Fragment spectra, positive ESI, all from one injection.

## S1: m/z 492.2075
71.0495, 12 <C4H7O+>; 113.0598, 5 <C6H9O2+>; 127.0755, 19 <C7H11O2+>; 131.0704, 7 <C6H11O3+>; 145.0861, 100 <C7H13O3+>; 146.0894, 7; 181.0497, 12 <C9H9O4+>; 191.0915, 4
Annotation: C21H34NO12+; most likely C21H30O12 as [M+NH4]+. No structure assigned. Estimated probability 0.91. tR 2.2 min.

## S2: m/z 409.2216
71.0495, 1 <C4H7O+>; 73.0288, 1 <C3H5O2+>; 81.0702, 1 <C6H9+>; 85.0651, 1 <C5H9O+>; 87.0442, 4 <C4H7O2+>; 89.0598, 4 <C4H9O2+>; 93.0698, 1 <C7H9+>; 95.0492, 1 <C6H7O+>; 97.0649, 1 <C6H9O+>; 99.0442, 2 <C5H7O2+>; 103.0390, 1 <C4H7O3+>; 107.0855, 1 <C8H11+>; 109.0651, 1 <C7H9O+>; 111.0808, 1 <C7H11O+>; 121.0652, 1 <C8H9O+>; 121.1009, 1 <C9H13+>; 123.0438, 1 <C7H7O2+>; 123.0805, 1; 125.0964, 1 <C8H13O+>; 127.0756, 1 <C7H11O2+>; 131.0705, 1 <C6H11O3+>; 133.0860, 2 <C6H13O3+>; 135.0807, 1 <C9H11O+>; 137.0963, 1 <C9H13O+>; 139.0757, 1 <C8H11O2+>; 140.0681, 1; 141.0910, 1 <C8H13O2+>; 149.0965, 1 <C10H13O+>; 153.0913, 1 <C9H13O2+>; 155.0703, 1 <C8H11O3+>; 165.0909, 1 <C10H13O2+>; 181.0493, 1 <C9H9O4+>; 373.1986, 1; 391.2109, 11 <C20H32NaO6+ (loss of H2O)>; 392.2138, 2; 409.2219, 100 <precursor>
Annotation: Ion formula C20H34NaO7+; adduct and structure open. Estimated probability 0.93. tR 2.3 min.

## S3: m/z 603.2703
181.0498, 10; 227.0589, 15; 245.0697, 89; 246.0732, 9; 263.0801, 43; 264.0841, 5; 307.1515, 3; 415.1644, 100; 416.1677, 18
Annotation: No confident match or formula. tR 2.3 min.

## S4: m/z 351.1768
81.0700, 2 <C6H9+>; 83.0493, 2 <C5H7O+>; 85.0649, 2 <C5H9O+>; 93.0700, 3 <C7H9+>; 95.0492, 2 <C6H7O+>; 95.0857, 3 <C7H11+>; 97.0649, 2 <C6H9O+>; 99.0441, 6 <C5H7O2+>; 105.0336, 16 <C7H5O+>; 107.0855, 3 <C8H11+>; 109.0649, 5 <C7H9O+>; 121.0650, 2 <C8H9O+>; 121.1012, 2 <C9H13+>; 123.0805, 3; 125.0596, 2 <C7H9O2+>; 125.0962, 3 <C8H13O+>; 135.0805, 2 <C9H11O+>; 140.0683, 3; 143.0359, 2; 145.1014, 2 <C11H13+>; 149.0599, 10 <C9H9O2+>; 149.0962, 2 <C10H13O+>; 163.0277, 2; 165.0911, 2 <C10H13O2+ (loss of C7H15NaO4)>; 167.0700, 2 <C9H11O3+ (loss of C8H17NaO3)>; 182.1544, 2; 205.1221, 2 <C13H17O2+ (loss of C4H11NaO4)>; 230.0694, 4; 238.0858, 12; 247.0907, 6; 283.0855, 2; 301.0957, 4; 333.1671, 6 <C17H26NaO5+ (loss of H2O)>; 333.2043, 8; 334.2071, 2; 351.1775, 100 <precursor>
Annotation: C17H28NaO6+; most likely C17H28O6 as [M+Na]+. No structure assigned. Estimated probability 0.93. tR 2.4 min.

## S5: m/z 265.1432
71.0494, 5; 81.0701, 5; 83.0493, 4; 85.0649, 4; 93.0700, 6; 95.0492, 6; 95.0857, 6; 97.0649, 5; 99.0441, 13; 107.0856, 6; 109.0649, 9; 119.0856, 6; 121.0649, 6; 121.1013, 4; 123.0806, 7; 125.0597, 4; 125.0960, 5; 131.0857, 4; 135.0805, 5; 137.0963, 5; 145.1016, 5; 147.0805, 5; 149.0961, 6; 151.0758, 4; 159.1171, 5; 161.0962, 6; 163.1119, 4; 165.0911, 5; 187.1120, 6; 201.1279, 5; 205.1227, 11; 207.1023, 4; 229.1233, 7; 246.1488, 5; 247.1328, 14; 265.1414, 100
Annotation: No annotation. tR 2.4 min.

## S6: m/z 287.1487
55.0548, 23 <C4H7+>; 67.0546, 17 <C5H7+>; 71.0495, 13 <C4H7O+>; 79.0544, 13 <C6H7+>; 81.0701, 37 <C6H9+>; 83.0493, 13 <C5H7O+>; 83.0857, 30 <C6H11+>; 85.0650, 15 <C5H9O+>; 93.0699, 17 <C7H9+ (loss of C7H14O6)>; 95.0856, 20 <C7H11+ (loss of C7H12O6)>; 97.1013, 75 <C7H13+ (loss of C7H10O6)>; 99.0441, 33 <C5H7O2+ (loss of C9H16O4)>; 99.0804, 18 <C6H11O+ (loss of C8H12O5)>; 107.0856, 30 <C8H11+ (loss of C6H12O6)>; 109.0648, 14 <C7H9O+ (loss of C7H14O5)>; 109.1013, 15 <C8H13+ (loss of C6H10O6)>; 111.0805, 14 <C7H11O+ (loss of C7H12O5)>; 119.0856, 15 <C9H11+ (loss of C5H12O6)>; 121.1013, 14 <C9H13+ (loss of C5H10O6)>; 123.0806, 28; 125.0962, 100 <C8H13O+ (loss of C6H10O5)>; 127.0755, 15 <C7H11O2+ (loss of C7H12O4)>; 135.0807, 13 <C9H11O+ (loss of C5H12O5)>; 137.0964, 14 <C9H13O+ (loss of C5H10O5)>; 149.0597, 14 <C9H9O2+ (loss of C5H14O4)>; 153.0911, 13 <C9H13O2+ (loss of C5H10O4)>; 165.0912, 13 <C10H13O2+ (loss of C4H10O4)>; 171.1018, 17 <C9H15O3+ (loss of C5H8O3)>; 183.1017, 56 <C10H15O3+ (loss of C4H8O3)>; 189.1124, 72 <C9H17O4+ (loss of C5H6O2)>; 227.1272, 13 <C12H19O4+ (loss of C2H4O2)>; 233.1534, 22; 251.1639, 14; 269.1387, 19 <C14H21O5+ (loss of H2O)>; 269.1752, 18; 287.1492, 33 <precursor>
Annotation: C14H23O6+; most likely C14H22O6 as [M+H]+. No structure assigned. Estimated probability 0.77. tR 2.6 min.

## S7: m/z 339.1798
71.0495, 17 <C4H7O+>; 81.0701, 30 <C6H9+>; 83.0493, 15 <C5H7O+>; 85.0650, 21 <C5H9O+>; 93.0700, 26 <C7H9+>; 95.0492, 24 <C6H7O+>; 95.0856, 39 <C7H11+>; 97.0649, 17 <C6H9O+>; 99.0442, 39 <C5H7O2+>; 105.0699, 16 <C8H9+>; 107.0856, 28 <C8H11+>; 109.0650, 35 <C7H9O+>; 111.0806, 31 <C7H11O+>; 119.0857, 20 <C9H11+>; 121.0648, 17 <C8H9O+>; 121.1013, 19 <C9H13+>; 123.0806, 51; 125.0599, 15 <C7H9O2+>; 125.0962, 34 <C8H13O+>; 127.0755, 21 <C7H11O2+>; 133.1012, 15 <C10H13+>; 135.0805, 23 <C9H11O+>; 137.0964, 17 <C9H13O+>; 139.0755, 22 <C8H11O2+>; 141.0911, 42 <C8H13O2+ (loss of C10H14O4)>; 149.0963, 21 <C10H13O+ (loss of C8H14O5)>; 151.0757, 20 <C9H11O2+ (loss of C9H16O4)>; 153.0912, 36 <C9H13O2+ (loss of C9H14O4)>; 163.0756, 40 <C10H11O2+ (loss of C8H16O4)>; 165.0910, 27 <C10H13O2+ (loss of C8H14O4)>; 181.0861, 38 <C10H13O3+ (loss of C8H14O3)>; 183.1017, 16 <C10H15O3+ (loss of C8H12O3)>; 303.1586, 27 <C18H23O4+ (loss of 2 H2O)>; 303.1951, 17; 321.1695, 22 <C18H25O5+ (loss of H2O)>; 339.1787, 100 <precursor>
Annotation: Ion formula probably C18H27O6+. Estimated probability 0.81. tR 2.6 min.

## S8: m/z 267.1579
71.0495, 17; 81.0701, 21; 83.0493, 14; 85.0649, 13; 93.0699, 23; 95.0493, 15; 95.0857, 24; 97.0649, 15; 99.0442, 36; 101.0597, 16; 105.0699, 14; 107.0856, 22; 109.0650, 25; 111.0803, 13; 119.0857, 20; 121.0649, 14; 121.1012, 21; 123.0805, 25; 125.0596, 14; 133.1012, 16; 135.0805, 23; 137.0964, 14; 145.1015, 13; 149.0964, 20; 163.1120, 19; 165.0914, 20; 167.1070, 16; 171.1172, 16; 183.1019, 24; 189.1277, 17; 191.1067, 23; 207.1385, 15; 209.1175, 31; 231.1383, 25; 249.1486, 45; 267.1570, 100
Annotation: Unassigned. tR 2.6 min.

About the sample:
Source: Homo sapiens
Instrument: Q Exactive
Material: oral cavity swab
Method: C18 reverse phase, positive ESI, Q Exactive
Extract: ethanol-water (9:1)
Time: day 3
